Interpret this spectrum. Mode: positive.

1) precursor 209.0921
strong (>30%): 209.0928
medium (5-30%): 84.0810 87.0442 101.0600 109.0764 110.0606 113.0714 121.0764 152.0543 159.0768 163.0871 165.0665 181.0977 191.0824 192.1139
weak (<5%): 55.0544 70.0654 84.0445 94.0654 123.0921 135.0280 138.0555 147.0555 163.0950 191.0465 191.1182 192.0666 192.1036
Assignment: Likely formula C10H12N2O3 ([M+H]+, ion C10H13N2O3+). Estimated probability 0.80. Collision energy 30.
Assigned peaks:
- 209.0928: C10H13N2O3+ precursor
- 192.0666: C10H10NO3+ (loss of NH3)
- 191.0824: C10H11N2O2+ (loss of H2O)
- 181.0977: C9H13N2O2+ (loss of CO)
- 165.0665: C8H9N2O2+ (loss of C2H4O)
- 163.0871: C9H11N2O+ (loss of CH2O2)
- 159.0768: C6H11N2O3+ (loss of C4H2)
- 147.0555: C8H7N2O+ (loss of C2H6O2)
- 138.0555: C7H8NO2+ (loss of C3H5NO)
- 123.0921: C7H11N2+ (loss of C3H2O3)
- 121.0764: C7H9N2+ (loss of C3H4O3)
- 113.0714: C5H9N2O+ (loss of C5H4O2)
- 110.0606: C6H8NO+ (loss of C4H5NO2)
- 109.0764: C6H9N2+
- 101.0600: C5H9O2+
- 94.0654: C6H8N+
- 87.0442: C4H7O2+
- 84.0810: C5H10N+
- 84.0445: C4H6NO+
- 70.0654: C4H8N+
- 55.0544: C4H7+

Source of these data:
Mass spectrometer: Thermo Orbitrap Exploris 480
Preparation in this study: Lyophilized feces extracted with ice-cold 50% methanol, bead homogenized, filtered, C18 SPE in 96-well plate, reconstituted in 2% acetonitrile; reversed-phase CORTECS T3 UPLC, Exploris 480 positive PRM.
This injection: material: feces; clinical group: ME/CFS patient; extract: 50% methanol, C18 solid phase extraction; condition: MECFS; chromatography: Reversed phase; CORTECS UPLC T3 (50 x 2.1mm, 1.6um)
Project: Fast Targeted Metabolomics for Analyzing Metabolic Diversity of Bacterial Indole Derivatives - fecal samples
Repository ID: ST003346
